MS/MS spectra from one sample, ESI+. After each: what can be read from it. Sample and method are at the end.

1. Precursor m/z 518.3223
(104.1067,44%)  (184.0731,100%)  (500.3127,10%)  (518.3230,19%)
LPC 18:3, C26H48NO7P, [M+H]+; lysophosphatidylcholine by its class-specific fragments. Eluted at 6.2 min.
Assigned peaks: 104.1067: C5H14NO+ | 184.0731: C5H15NO4P+ | 500.3127: C26H47NO6P+ | 518.3230: C26H49NO7P+ precursor

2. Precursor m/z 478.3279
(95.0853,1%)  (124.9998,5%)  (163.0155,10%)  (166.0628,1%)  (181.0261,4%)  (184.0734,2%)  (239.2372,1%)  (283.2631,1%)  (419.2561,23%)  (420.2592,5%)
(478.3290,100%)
Ion formula C24H49NO6P+; adduct and structure open. Class: Glycerophospholipids. Confidence 0.99. Eluted at 7.5 min.
Assigned peaks: 124.9998: C2H6O4P+ | 163.0155: C5H8O4P+ | 181.0261: C5H10O5P+ | 184.0734: C5H15NO4P+ | 239.2372: C16H31O+ | 283.2631: C18H35O2+ | 419.2561: C21H40O6P+ | 478.3290: C24H49NO6P+ precursor

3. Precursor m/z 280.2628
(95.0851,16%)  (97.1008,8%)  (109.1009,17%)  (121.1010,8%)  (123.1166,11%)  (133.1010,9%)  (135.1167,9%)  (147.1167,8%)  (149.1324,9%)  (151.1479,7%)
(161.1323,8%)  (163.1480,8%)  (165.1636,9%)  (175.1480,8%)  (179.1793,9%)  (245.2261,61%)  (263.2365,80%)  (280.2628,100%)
Ion formula C18H34NO+; adduct and structure open. Confidence 1.00. Eluted at 6.0 min.
Assigned peaks: 95.0851: C7H11+ | 97.1008: C7H13+ | 109.1009: C8H13+ | 121.1010: C9H13+ | 123.1166: C9H15+ | 133.1010: C10H13+ | 135.1167: C10H15+ | 147.1167: C11H15+ | 149.1324: C11H17+ | 151.1479: C11H19+ | 163.1480: C12H19+ | 165.1636: C12H21+ | 179.1793: C13H23+ | 245.2261: C18H29+ | 263.2365: C18H31O+ | 280.2628: C18H34NO+ precursor

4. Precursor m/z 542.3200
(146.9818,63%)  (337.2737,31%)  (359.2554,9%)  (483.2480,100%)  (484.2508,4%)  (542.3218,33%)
Ion C26H50NNaO7P+, likely [M+Na]+ of C26H50NO7P; structure open. Class: Glycerophospholipids. Confidence 0.96. Eluted at 6.6 min.
Assigned peaks: 146.9818: C2H5NaO4P+ | 337.2737: C21H37O3+ | 359.2554: C21H36NaO3+ | 483.2480: C23H41NaO7P+ | 542.3218: C26H50NNaO7P+ precursor

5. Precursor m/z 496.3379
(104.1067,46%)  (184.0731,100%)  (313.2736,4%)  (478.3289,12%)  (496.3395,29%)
LPC 16:0, C24H50NO7P, [M+H]+; lysophosphatidylcholine by its class-specific fragments. Eluted at 7.6 min.
Assigned peaks: 104.1067: C5H14NO+ | 184.0731: C5H15NO4P+ | 478.3289: C24H49NO6P+ | 496.3395: C24H51NO7P+ precursor

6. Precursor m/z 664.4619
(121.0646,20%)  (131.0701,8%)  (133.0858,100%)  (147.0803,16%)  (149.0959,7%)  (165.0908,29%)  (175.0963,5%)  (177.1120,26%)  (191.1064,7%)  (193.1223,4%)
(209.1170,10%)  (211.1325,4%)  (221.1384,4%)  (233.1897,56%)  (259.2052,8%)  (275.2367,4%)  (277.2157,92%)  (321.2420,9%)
Ion C34H66NO11+, likely [M+NH4]+ of C34H62O11; structure open. Class: Benzene and substituted derivatives. Confidence 0.97. Eluted at 5.7 min.
Assigned peaks: 121.0646: C8H9O+ | 131.0701: C6H11O3+ | 133.0858: C6H13O3+ | 147.0803: C10H11O+ | 149.0959: C10H13O+ | 165.0908: C10H13O2+ | 175.0963: C8H15O4+ | 177.1120: C8H17O4+ | 191.1064: C12H15O2+ | 209.1170: C12H17O3+ | 211.1325: C12H19O3+ | 221.1384: C10H21O5+ | 233.1897: C16H25O+ | 259.2052: C18H27O+ | 277.2157: C18H29O2+ | 321.2420: C20H33O3+
Structure candidates for C34H62O11 [M+NH4]+, most likely first: 47% Oxtoxynol-10, CC(C)(C)CC(C)(C)c1ccc(OCCOCCOCCOCCOCCOCCOCCOCCOCCOCCO)cc1 | 9% CCCCCCCCc1ccc(OCCOCCOCCOCCOCCOCCOCCOCCOCCOCCO)cc1 | 3% CCCCCC(C)(C)c1ccc(OCCOCCOCCOCCOCCOCCOCCOCCOCCOCCO)cc1 | 41% not listed

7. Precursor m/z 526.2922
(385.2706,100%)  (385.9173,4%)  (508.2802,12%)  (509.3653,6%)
LPE 22:6, C27H44NO7P, [M+H]+; lysophosphatidylethanolamine by its class-specific fragments. Eluted at 6.6 min.
Assigned peaks: 508.2802: C27H43NO6P+

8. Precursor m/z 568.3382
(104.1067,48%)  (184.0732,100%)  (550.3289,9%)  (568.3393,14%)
lysophosphatidylcholine; LPC 22:6; C30H50NO7P; [M+H]+. Eluted at 6.7 min.
Assigned peaks: 104.1067: C5H14NO+ | 184.0732: C5H15NO4P+ | 550.3289: C30H49NO6P+ | 568.3393: C30H51NO7P+ precursor

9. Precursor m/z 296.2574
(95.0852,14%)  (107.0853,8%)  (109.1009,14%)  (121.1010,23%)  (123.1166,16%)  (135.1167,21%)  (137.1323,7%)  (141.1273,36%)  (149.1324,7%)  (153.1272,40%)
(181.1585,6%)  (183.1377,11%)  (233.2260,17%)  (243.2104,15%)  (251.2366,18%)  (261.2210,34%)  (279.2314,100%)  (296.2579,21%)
Ion formula C18H34NO2+; adduct and structure open. Confidence 0.99. Eluted at 6.0 min.
Assigned peaks: 95.0852: C7H11+ | 107.0853: C8H11+ | 109.1009: C8H13+ | 121.1010: C9H13+ | 123.1166: C9H15+ | 135.1167: C10H15+ | 137.1323: C10H17+ | 141.1273: C9H17O+ | 149.1324: C11H17+ | 153.1272: C10H17O+ | 181.1585: C12H21O+ | 183.1377: C11H19O2+ | 233.2260: C17H29+ | 243.2104: C18H27+ | 251.2366: C17H31O+ | 261.2210: C18H29O+ | 279.2314: C18H31O2+ | 296.2579: C18H34NO2+ precursor

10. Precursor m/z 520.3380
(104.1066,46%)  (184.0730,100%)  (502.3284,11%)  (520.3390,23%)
Level 3: LPC 18:2 | C26H50NO7P | [M+H]+. Eluted at 6.9 min.
Assigned peaks: 104.1066: C5H14NO+ | 184.0730: C5H15NO4P+ | 502.3284: C26H49NO6P+ | 520.3390: C26H51NO7P+ precursor

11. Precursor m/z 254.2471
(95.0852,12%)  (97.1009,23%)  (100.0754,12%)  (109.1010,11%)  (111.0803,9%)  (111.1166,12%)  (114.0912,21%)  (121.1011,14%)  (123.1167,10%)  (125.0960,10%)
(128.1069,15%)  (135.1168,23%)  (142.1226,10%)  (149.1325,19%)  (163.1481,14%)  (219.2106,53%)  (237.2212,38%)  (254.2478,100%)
Ion C16H32NO+, likely [M+H]+ of C16H31NO; structure open. Class: Fatty Acyls. Confidence 0.91. Eluted at 7.9 min.
Assigned peaks: 95.0852: C7H11+ | 97.1009: C7H13+ | 100.0754: C5H10NO+ | 109.1010: C8H13+ | 111.0803: C7H11O+ | 111.1166: C8H15+ | 114.0912: C6H12NO+ | 121.1011: C9H13+ | 123.1167: C9H15+ | 125.0960: C8H13O+ | 128.1069: C7H14NO+ | 135.1168: C10H15+ | 142.1226: C8H16NO+ | 219.2106: C16H27+ | 237.2212: C16H29O+ | 254.2478: C16H32NO+ precursor

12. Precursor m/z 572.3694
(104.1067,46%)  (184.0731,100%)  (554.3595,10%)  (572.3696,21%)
Level 3: LPC 22:4 | C30H54NO7P | [M+H]+. Double-bond position and branching are not determined. Eluted at 7.7 min.
Assigned peaks: 104.1067: C5H14NO+ | 184.0731: C5H15NO4P+ | 554.3595: C30H53NO6P+ | 572.3696: C30H55NO7P+ precursor

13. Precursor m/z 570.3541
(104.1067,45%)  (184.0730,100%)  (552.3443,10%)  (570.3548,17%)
[M+H]+ of LPC 22:5, C30H52NO7P (rule-based lipid annotation). Eluted at 7.0 min.
Assigned peaks: 104.1067: C5H14NO+ | 184.0730: C5H15NO4P+ | 552.3443: C30H51NO6P+ | 570.3548: C30H53NO7P+ precursor

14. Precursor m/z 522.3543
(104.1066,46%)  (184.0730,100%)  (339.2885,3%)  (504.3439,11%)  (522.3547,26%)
[M+H]+ of LPC 18:1, C26H52NO7P (rule-based lipid annotation). The chain is known only by its carbons and double bonds. Eluted at 7.8 min.
Assigned peaks: 104.1066: C5H14NO+ | 184.0730: C5H15NO4P+ | 504.3439: C26H51NO6P+ | 522.3547: C26H53NO7P+ precursor

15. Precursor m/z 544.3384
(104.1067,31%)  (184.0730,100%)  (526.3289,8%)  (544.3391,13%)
[M+H]+ of LPC 20:4, C28H50NO7P (rule-based lipid annotation). Eluted at 6.7 min.
Assigned peaks: 104.1067: C5H14NO+ | 184.0730: C5H15NO4P+ | 526.3289: C28H49NO6P+ | 544.3391: C28H51NO7P+ precursor

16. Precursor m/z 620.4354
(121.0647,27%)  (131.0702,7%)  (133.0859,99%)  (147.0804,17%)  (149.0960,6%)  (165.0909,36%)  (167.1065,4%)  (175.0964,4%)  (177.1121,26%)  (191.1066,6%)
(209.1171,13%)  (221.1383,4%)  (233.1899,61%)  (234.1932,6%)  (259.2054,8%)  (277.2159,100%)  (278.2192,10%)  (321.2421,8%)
Ion C32H62NO10+, likely [M+NH4]+ of C32H58O10; structure open. Class: Benzene and substituted derivatives. Confidence 1.00. Eluted at 5.8 min.
Assigned peaks: 121.0647: C8H9O+ | 131.0702: C6H11O3+ | 133.0859: C6H13O3+ | 147.0804: C10H11O+ | 149.0960: C10H13O+ | 165.0909: C10H13O2+ | 177.1121: C8H17O4+ | 191.1066: C12H15O2+ | 209.1171: C12H17O3+ | 221.1383: C10H21O5+ | 233.1899: C16H25O+ | 259.2054: C18H27O+ | 277.2159: C18H29O2+ | 321.2421: C20H33O3+
Structure candidates for C32H58O10 [M+NH4]+, most likely first: 44% Igepal CA, CC(C)(C)CC(C)(C)c1ccc(OCCOCCOCCOCCOCCOCCOCCOCCOCCO)cc1 | 14% CCCCCCCCc1ccc(OCCOCCOCCOCCOCCOCCOCCOCCOCCO)cc1 | 42% not listed

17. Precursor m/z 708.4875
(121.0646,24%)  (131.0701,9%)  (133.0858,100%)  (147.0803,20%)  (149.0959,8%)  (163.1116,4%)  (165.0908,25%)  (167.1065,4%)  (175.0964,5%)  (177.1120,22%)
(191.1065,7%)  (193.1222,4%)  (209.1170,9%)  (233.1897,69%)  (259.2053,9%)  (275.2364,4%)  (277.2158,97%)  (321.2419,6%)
Ion C36H70NO12+, likely [M+NH4]+ of C36H66O12; structure open. Confidence 0.90. Eluted at 5.6 min.
Assigned peaks: 121.0646: C8H9O+ | 131.0701: C6H11O3+ | 133.0858: C6H13O3+ | 147.0803: C10H11O+ | 149.0959: C10H13O+ | 163.1116: C11H15O+ | 165.0908: C10H13O2+ | 167.1065: C10H15O2+ | 175.0964: C8H15O4+ | 177.1120: C8H17O4+ | 191.1065: C12H15O2+ | 209.1170: C12H17O3+ | 233.1897: C16H25O+ | 259.2053: C18H27O+ | 275.2364: C19H31O+ | 277.2158: C18H29O2+ | 321.2419: C20H33O3+
Structure candidates for C36H66O12 [M+NH4]+, most likely first: 44% Octoxynol-11, CC(C)(C)CC(C)(C)c1ccc(OCCOCCOCCOCCOCCOCCOCCOCCOCCOCCOCCO)cc1 | 20% CCCCCCCCc1ccc(OCCOCCOCCOCCOCCOCCOCCOCCOCCOCCOCCO)cc1 | 36% not listed

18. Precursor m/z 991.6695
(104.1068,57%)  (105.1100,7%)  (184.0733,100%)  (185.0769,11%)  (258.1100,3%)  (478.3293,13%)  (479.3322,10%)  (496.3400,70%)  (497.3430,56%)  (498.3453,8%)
Ion formula C48H101N2O14P2+; adduct and structure open. Class: Glycerophospholipids. Confidence 0.98. Eluted at 7.5 min.
Assigned peaks: 104.1068: C5H14NO+ | 184.0733: C5H15NO4P+ | 497.3430: C23H49N2O9+

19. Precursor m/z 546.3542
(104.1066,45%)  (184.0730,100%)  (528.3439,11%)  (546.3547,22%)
Lipid: LPC 20:3 (C28H52NO7P, [M+H]+). Eluted at 7.2 min.
Assigned peaks: 104.1066: C5H14NO+ | 184.0730: C5H15NO4P+ | 528.3439: C28H51NO6P+ | 546.3547: C28H53NO7P+ precursor

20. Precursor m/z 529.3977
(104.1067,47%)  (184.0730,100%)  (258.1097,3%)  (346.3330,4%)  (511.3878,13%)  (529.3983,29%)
Formula only (level 4): ion C32H53N2O4+; adduct uncertain. Eluted at 7.7 min.
Assigned peaks: 104.1067: C5H14NO+ | 184.0730: C9H12O4+• | 511.3878: C32H51N2O3+ | 529.3983: C32H53N2O4+ precursor

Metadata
Sample origin: Homo sapiens
Instrument: LTQ Velos ETD
Sample: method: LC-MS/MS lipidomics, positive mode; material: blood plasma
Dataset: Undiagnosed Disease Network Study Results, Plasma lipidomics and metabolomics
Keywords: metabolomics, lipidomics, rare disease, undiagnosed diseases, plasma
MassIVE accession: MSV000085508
